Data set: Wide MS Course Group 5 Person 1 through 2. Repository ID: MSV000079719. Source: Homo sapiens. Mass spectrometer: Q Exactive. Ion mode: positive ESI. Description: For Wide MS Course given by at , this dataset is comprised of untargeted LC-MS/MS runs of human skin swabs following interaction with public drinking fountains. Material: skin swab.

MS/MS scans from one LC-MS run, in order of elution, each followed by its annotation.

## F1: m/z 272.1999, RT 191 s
Other peaks [<10%] | 81.0705 [C6H9+] / 83.0498 [C5H7O+] / 93.0703 [C7H9+] / 95.0860 [C7H11+] / 99.0444 / 107.0859 [C8H11+] / 119.0859 [C9H11+] / 121.0648 [C8H9O+] / 125.0962 / 127.0754 / 133.1011 [C10H13+] / 135.0805 [C9H11O+] / 145.1011 [C11H13+] / 147.0802 [C10H11O+] / 149.0963 [C10H13O+] / 153.0909 / 159.0804 [C11H11O+] / 169.0881 [C12H11N+•] / 173.0959 [C12H13O+] / 173.1323 [C13H17+] / 197.1324 [C15H17+] / 209.1566 / 213.1273 [C15H17O+] / 216.1463 / 239.1637 / 255.1773
Main peaks [>10%] | 215.1429 [C15H19O+] / 272.2005 [C18H26NO+ precursor]
ID: Ion C18H26NO+, likely [M+H]+ of C18H25NO; structure open.
Candidates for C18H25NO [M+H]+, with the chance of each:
  Dextromethorphan, COc1ccc2c(c1)C13CCCCC1C(C2)N(C)CC3 (0.30)
  Cc1cc2c(cc1O)C13CCCCC1C(C2)N(C)CC3 (0.07)
  CC1CCC23CCN(C)C(Cc4ccc(O)cc42)C3C1 (0.05)
  CN1CCC23CCCCC2(C)C1Cc1ccc(O)cc13 (0.04)
  Cc1cc(O)cc2c1CC1C3CCCCC23CCN1C (0.04)
  not listed (0.50)

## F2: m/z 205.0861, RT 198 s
Other peaks [<10%] | 105.0701 [C8H9+] / 107.0859 [C8H11+] / 109.0651 [C7H9O+] / 121.0650 [C8H9O+] / 123.0807 / 145.1013 / 147.1168 / 161.0595 [C10H9O2+] / 161.0960 [C11H13O+] / 192.0415
Main peaks [>10%] | 91.0548 [C7H7+] / 115.0545 [C9H7+] / 117.0701 [C9H9+] / 119.0493 [C8H7O+] / 137.0961 / 145.0648 [C10H9O+] / 146.0681 / 147.0439 [C9H7O2+] / 149.0960 [C10H13O+] / 151.0753 [C9H11O2+] / 155.0604 / 163.1116 / 164.0467 [C9H8O3+•] / 173.0597 [C11H9O2+] / 174.0630 / 179.0702 [C10H11O3+] / 190.0625 [C11H10O3+•] / 205.0858 [C12H13O3+ precursor]
ID: The ion is C12H13O3+.

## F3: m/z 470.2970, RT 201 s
Other peaks [<10%] | 81.0704 / 89.0602 [C4H9O2+] / 93.0705 / 95.0498 / 97.1016 [C7H13+] / 99.0444 / 107.0858 / 109.0651 / 123.0807 / 125.0962 / 127.0756 / 133.0860 / 135.0807 / 153.0912 / 165.0907 / 189.1121 / 197.1167 / 260.1575 / 303.1799 / 304.1841 / 347.2065 / 391.2387 / 411.2353 / 435.2588 [C21H39O9+] / 436.2626
Main peaks [>10%] | 215.1277 [C11H19O4+] / 216.1310 / 259.1537
ID: Ion C21H44NO10+, likely [M+NH4]+ of C21H40O10; structure open.
Candidates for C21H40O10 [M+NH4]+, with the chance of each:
  O=C(O)CCCCCCCC(=O)OCCOCCOCCOCCOCCOCCO (in silico) (0.19)
  not listed (0.81)

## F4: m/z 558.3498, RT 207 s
Other peaks [<10%] | 93.0704 / 97.1016 [C7H13+] / 99.0455 / 107.0858 / 109.0650 / 109.1015 / 123.0821 / 125.0962 / 133.0860 [C6H13O3+] / 143.1067 / 153.0912 / 158.1175 [C8H16NO2+] / 167.0705 / 177.1124 / 197.1172 / 241.1436 / 260.1569 / 304.1837 / 347.2064 / 391.2331 / 435.2592 / 523.3105 [C25H47O11+] / 524.3148
Main peaks [>10%] | 89.0602 [C4H9O2+] / 215.1277 [C11H19O4+] / 216.1311 / 259.1538 [C13H23O5+] / 303.1799 [C15H27O6+]
ID: Ion C25H52NO12+, likely [M+NH4]+ of C25H48O12; structure open.
Candidates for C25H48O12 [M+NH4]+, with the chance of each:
  O=C(O)CCCCCCCC(=O)OCCOCCOCCOCCOCCOCCOCCOCCO (in silico) (0.13)
  O=C(CCCCCCCC(=O)OCCOCCOCCOCCO)OCCOCCOCCOCCO (in silico) (0.09)
  not listed (0.78)

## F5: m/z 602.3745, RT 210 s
Other peaks [<10%] | 79.0549 / 83.0498 / 83.0868 / 95.0497 / 97.1016 [C7H13+] / 99.0455 / 107.0859 / 109.0651 / 123.0819 / 125.0962 / 143.1067 / 177.1124 / 189.1145 / 197.1169 / 241.1433 / 260.1577 / 304.1891 / 347.2061 / 391.2335 / 435.2590 / 567.3392 [C27H51O12+] / 568.3409
Main peaks [>10%] | 89.0602 [C4H9O2+] / 133.0860 [C6H13O3+] / 215.1277 [C11H19O4+] / 216.1310 / 259.1539 [C13H23O5+] / 303.1799 [C15H27O6+]
ID: Ion C27H56NO13+, likely [M+NH4]+ of C27H52O13; structure open.
Candidates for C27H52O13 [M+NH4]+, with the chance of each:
  O=C(O)CCCCCCCC(=O)OCCOCCOCCOCCOCCOCCOCCOCCOCCO (in silico) (0.15)
  O=C(CCCCCCCC(=O)OCCOCCOCCOCCOCCO)OCCOCCOCCOCCO (in silico) (0.07)
  not listed (0.78)

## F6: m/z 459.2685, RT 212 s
Other peaks [<10%] | 85.0654 [C5H9O+] / 95.0496 [C6H7O+] / 119.0857 [C9H11+] / 135.0806 [C9H11O+] / 143.1068 [C8H15O2+] / 149.0961 [C10H13O+] / 246.1694 [C12H24NO4+]
Main peaks [>10%] | 93.0704 [C7H9+] / 95.0860 [C7H11+] / 97.1016 [C7H13+] / 99.0445 [C5H7O2+] / 107.0858 [C8H11+] / 109.0652 [C7H9O+] / 109.1015 [C8H13+] / 123.0805 / 125.0962 / 137.0961 [C9H13O+] / 153.0909 [C9H13O2+] / 154.1226 [C9H16NO+] / 155.1261 / 189.1147 [C12H15NO+•] / 227.1271 [C12H19O4+] / 228.1596 [C12H22NO3+] / 245.1422 [C15H19NO2+•] / 398.2532 [C21H36NO6+] / 416.2639 [C21H38NO7+] / 417.2689 / 441.2585 [C22H37N2O7+]
ID: Ion C22H39N2O8+, likely [M+H]+ of C22H38N2O8; structure open.

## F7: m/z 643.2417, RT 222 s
Other peaks [<10%] | 79.0548 / 81.0348 / 83.0498 / 95.0506 / 105.0703 / 109.0652 / 131.0491 [C9H7O+] / 133.0859 / 137.0597 [C8H9O2+] / 161.0598 [C10H9O2+] / 182.0556 / 192.0739 / 205.0857 [C12H13O3+] / 207.0681 / 235.0964 [C13H15O4+] / 263.0916 [C14H15O5+] / 385.1272 [C21H21O7+]
Main peaks [>10%] | 89.0602 / 167.0702 [C9H11O3+] / 168.0736 / 173.0597 [C11H9O2+] / 181.0494 [C9H9O4+] / 191.0701 [C11H11O3+] / 225.0790 / 233.0806 [C13H13O4+] / 387.1426 / 417.1540 [C22H25O8+] / 418.1572
ID: [M+H]+ of C33H38O13. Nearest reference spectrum HDPP-syringaresinol, COc1cc(C(=O)C(CO)Oc2c(OC)cc(C3OCC4C(c5cc(OC)c(O)c(OC)c5)OCC34)cc2OC)cc(OC)c1O; the fit is partial, so an isomer is as likely.

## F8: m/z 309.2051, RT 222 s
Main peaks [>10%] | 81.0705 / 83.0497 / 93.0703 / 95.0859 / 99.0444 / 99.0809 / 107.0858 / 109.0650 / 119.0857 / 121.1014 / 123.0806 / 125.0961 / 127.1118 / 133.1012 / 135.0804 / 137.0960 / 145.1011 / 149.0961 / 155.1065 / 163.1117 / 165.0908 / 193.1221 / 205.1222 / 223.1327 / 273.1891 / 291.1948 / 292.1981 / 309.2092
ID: Unknown.

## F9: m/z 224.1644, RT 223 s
Other peaks [<10%] | 81.0705 [C6H9+] / 83.0861 [C6H11+] / 85.0653 [C5H9O+] / 93.0704 [C7H9+] / 95.0860 [C7H11+] / 99.0445 [C5H7O2+] / 108.0811 [C7H10N+] / 109.0652 [C7H9O+] / 109.1015 [C8H13+] / 137.0963 [C9H13O+] / 144.1101 / 146.0963 [C10H12N+] / 149.0960 [C10H13O+] / 163.1481 [C12H19+] / 167.0702 / 207.1571 / 224.1639 [C13H22NO2+ precursor]
Main peaks [>10%] | 97.1016 [C7H13+] / 107.0859 [C8H11+] / 121.1014 [C9H13+] / 125.0962 / 134.0965 [C9H12N+] / 135.0998 / 143.1067 [C8H15O2+] / 180.1746 [C12H22N+] / 188.1432 [C13H18N+] / 206.1539 [C13H20NO+] / 207.1377 [C13H19O2+]
ID: The ion is C13H22NO2+.

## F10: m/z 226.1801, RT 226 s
Other peaks [<10%] | 79.0548 [C6H7+] / 97.0652 [C6H9O+] / 99.0444 / 99.0808 [C6H11O+] / 149.1324 [C11H17+] / 181.1779 / 191.1430 [C13H19O+]
Main peaks [>10%] | 81.0705 [C6H9+] / 83.0861 [C6H11+] / 93.0704 [C7H9+] / 95.0860 [C7H11+] / 97.1016 [C7H13+] / 107.0859 [C8H11+] / 109.1015 [C8H13+] / 111.0807 [C7H11O+] / 121.1014 [C9H13+] / 123.0806 / 125.0962 / 127.1119 / 151.1117 / 163.1480 [C12H19+] / 167.0702 / 173.1324 [C13H17+] / 180.1746 [C12H22N+] / 181.1586 [C12H21O+] / 198.1853 / 209.1537 [C13H21O2+] / 226.1800 [C13H24NO2+ precursor]
ID: Level 3: related to the [M+H-H2O]+ ion of Brassylic acid, O=C(O)CCCCCCCCCCCC(=O)O, with +HN -O (-0.9840 Da). 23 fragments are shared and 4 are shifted. Ion formula C13H24NO2+. Treat the relationship as a lead only.

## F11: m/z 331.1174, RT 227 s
Other peaks [<10%] | 81.0705 [C6H9+] / 93.0704 [C7H9+] / 95.0870 / 99.0445 [C5H7O2+] / 107.0860 [C8H11+] / 109.0664 / 123.0807 / 125.0962 / 151.0754 [C9H11O2+] / 165.0721 / 181.0673 / 183.0831 / 212.0823 / 225.0913 [C15H13O2+] / 228.0776 [C14H12O3+•] / 239.0701 [C15H11O3+] / 243.1019 [C15H15O3+] / 251.1638 / 253.0854 [C16H13O3+] / 256.0728 [C15H12O4+•] / 271.0966 [C16H15O4+] / 303.1214
Main peaks [>10%] | 137.0598 [C8H9O2+] / 149.0598 [C9H9O2+] / 167.0703 [C9H11O3+] / 211.0787 / 288.0988 [C16H16O5+•] / 331.1174 [C18H19O6+ precursor]
ID: Ion C18H19O6+, likely [M+H]+ of C18H18O6; structure open.

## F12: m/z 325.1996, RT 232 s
Main peaks [>10%] | 81.0705 [C6H9+] / 83.0497 [C5H7O+] / 93.0704 [C7H9+] / 95.0496 [C6H7O+] / 95.0860 [C7H11+] / 97.0651 [C6H9O+] / 99.0445 [C5H7O2+] / 99.0808 [C6H11O+] / 107.0859 [C8H11+] / 109.0651 [C7H9O+] / 109.1015 [C8H13+] / 111.0807 [C7H11O+] / 119.0857 [C9H11+] / 121.1013 [C9H13+] / 123.0806 / 125.0962 / 133.1012 [C10H13+] / 135.0805 [C9H11O+] / 137.0598 [C8H9O2+] / 149.0960 [C10H13O+] / 151.1118 [C10H15O+] / 153.0909 [C9H13O2+] / 163.0753 [C10H11O2+] / 163.1118 [C11H15O+] / 165.0910 [C10H13O2+] / 289.1797 [C18H25O3+] / 291.2002 / 307.1962
ID: Ion C18H29O5+, likely [M+H]+ of C18H28O5; structure open.
Candidates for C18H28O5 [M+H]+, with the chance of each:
  Hymeglusin, CC(=CC(=O)O)C=C(C)CC(C)CCCCC1OC(=O)C1CO (0.09)
  CC12CC3OCCCC3OC1CC1OC3CCCOC3CC1O2 (0.05)
  not listed (0.86)

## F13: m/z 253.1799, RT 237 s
Main peaks [>10%] | 81.0704 [C6H9+] / 83.0862 [C6H11+] / 93.0703 [C7H9+] / 95.0860 [C7H11+] / 99.0444 [C5H7O2+] / 99.0808 [C6H11O+] / 105.0702 [C8H9+] / 107.0859 [C8H11+] / 109.0651 [C7H9O+] / 109.1014 [C8H13+] / 111.0820 / 119.0859 [C9H11+] / 121.1013 [C9H13+] / 123.0806 / 125.0597 [C7H9O2+] / 133.1013 [C10H13+] / 135.0804 [C9H11O+] / 135.1168 [C10H15+] / 137.1324 [C10H17+] / 149.0596 / 165.0932 / 167.1067 [C10H15O2+] / 175.1481 [C13H19+] / 209.1164 / 217.1620 / 235.1691 [C15H23O2+] / 237.1121 / 253.1792 [C15H25O3+ precursor]
ID: Ion C15H25O3+, likely [M+H]+ of C15H24O3; structure open.

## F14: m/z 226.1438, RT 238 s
Other peaks [<10%] | 79.0548 [C6H7+] / 81.0704 [C6H9+] / 82.0657 [C5H8N+] / 83.0861 [C6H11+] / 93.0704 [C7H9+] / 95.0860 [C7H11+] / 97.1016 [C7H13+] / 99.0445 [C5H7O2+] / 107.0859 [C8H11+] / 109.1015 [C8H13+] / 121.1013 [C9H13+] / 123.0806 / 133.1012 [C10H13+] / 135.0804 [C9H11O+] / 150.1275 [C10H16N+] / 151.1117 [C10H15O+] / 152.1434 [C10H18N+] / 156.0654 [C7H10NO3+] / 164.1432 [C11H18N+] / 167.0702 [C9H11O3+] / 181.1416 / 189.1122 / 196.1332 [C11H18NO2+] / 209.1534
Main peaks [>10%] | 110.0603 [C6H8NO+] / 125.0962 / 180.1382 [C11H18NO+] / 226.1436 [C12H20NO3+ precursor]
ID: Ion C12H20NO3+, likely [M+H]+ of C12H19NO3; structure open.

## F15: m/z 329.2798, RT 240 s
Other peaks [<10%] | 81.0705 / 93.0704 / 95.0860 [C7H11+] / 99.0444 / 107.0858 / 109.0651 / 109.1016 / 111.0807 / 119.0856 / 121.1014 / 123.0807 / 125.0962 / 133.1011 / 137.0598 / 141.0911 / 155.1066 / 165.0696 / 169.1588 / 183.0801 / 211.0755 / 223.1328 / 225.0908 / 228.0774 / 238.0624 / 271.0962 / 313.2158
Main peaks [>10%] | 226.2164 [C14H28NO+] / 227.2197
ID: The ion is C18H37N2O3+.
Candidates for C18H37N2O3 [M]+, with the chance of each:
  carboxymethyl-dimethyl-[3-(undecanoylamino)propyl]azanium, CCCCCCCCCCC(=O)NCCC[N+](C)(C)CC(=O)O (0.30)
  not listed (0.70)

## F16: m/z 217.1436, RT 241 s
Other peaks [<10%] | 79.0548 [C6H7+] / 81.0704 [C6H9+] / 83.0497 / 84.0894 / 91.0546 / 93.0703 [C7H9+] / 95.0859 / 98.1049 / 108.0891 / 109.1015 / 111.0808 / 117.0701 / 126.0995 / 136.0837 / 143.1066 [C8H15O2+] / 154.0943 / 159.1168 / 171.1015 [C9H15O3+] / 189.1118 [C9H17O4+] / 199.1325
Main peaks [>10%] | 83.0861 [C6H11+] / 97.1016 [C7H13+] / 107.0858 [C8H11+] / 125.0962 / 135.0804 [C9H11O+] / 153.0909 [C9H13O2+] / 171.1378 [C10H19O2+] / 217.1431 [C11H21O4+ precursor]
ID: The ion is C11H21O4+.

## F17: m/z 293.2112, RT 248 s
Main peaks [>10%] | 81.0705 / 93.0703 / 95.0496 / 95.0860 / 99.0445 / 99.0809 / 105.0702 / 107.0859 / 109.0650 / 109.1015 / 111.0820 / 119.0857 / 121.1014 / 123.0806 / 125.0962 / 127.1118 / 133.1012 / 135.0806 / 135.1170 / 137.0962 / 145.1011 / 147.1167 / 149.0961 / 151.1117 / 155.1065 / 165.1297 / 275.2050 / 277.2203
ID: No annotation.

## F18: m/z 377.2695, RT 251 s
Main peaks [>10%] | 81.0704 [C6H9+] / 85.0653 [C5H9O+] / 93.0704 [C7H9+] / 95.0860 [C7H11+] / 97.0663 / 99.0445 [C5H7O2+] / 105.0702 [C8H9+] / 107.0859 [C8H11+] / 109.0651 [C7H9O+] / 109.1014 [C8H13+] / 121.1014 [C9H13+] / 123.0808 / 125.0615 / 125.0962 / 127.1119 [C8H15O+] / 133.1012 [C10H13+] / 135.0804 [C9H11O+] / 135.1186 / 145.1012 [C11H13+] / 147.1167 [C11H15+] / 149.0961 [C10H13O+] / 151.1120 [C10H15O+] / 153.0909 [C9H13O2+] / 155.1087 / 163.1117 [C11H15O+] / 165.1275 [C11H17O+] / 189.1274 [C13H17O+] / 209.1170 [C12H17O3+]
ID: The ion is best explained as C23H37O4+.

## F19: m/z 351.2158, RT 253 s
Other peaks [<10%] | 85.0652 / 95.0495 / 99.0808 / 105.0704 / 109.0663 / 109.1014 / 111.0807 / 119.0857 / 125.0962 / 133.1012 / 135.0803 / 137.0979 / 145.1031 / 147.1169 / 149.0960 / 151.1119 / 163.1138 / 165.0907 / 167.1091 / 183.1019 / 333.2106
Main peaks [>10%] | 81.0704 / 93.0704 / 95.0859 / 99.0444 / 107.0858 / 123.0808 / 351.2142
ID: No annotation.

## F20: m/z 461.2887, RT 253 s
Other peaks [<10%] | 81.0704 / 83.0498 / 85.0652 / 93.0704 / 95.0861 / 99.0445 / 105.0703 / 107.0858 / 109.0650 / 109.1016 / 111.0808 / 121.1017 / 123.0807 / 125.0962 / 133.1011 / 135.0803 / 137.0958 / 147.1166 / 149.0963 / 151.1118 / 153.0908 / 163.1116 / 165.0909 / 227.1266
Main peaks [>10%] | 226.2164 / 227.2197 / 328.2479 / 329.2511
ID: No annotation.
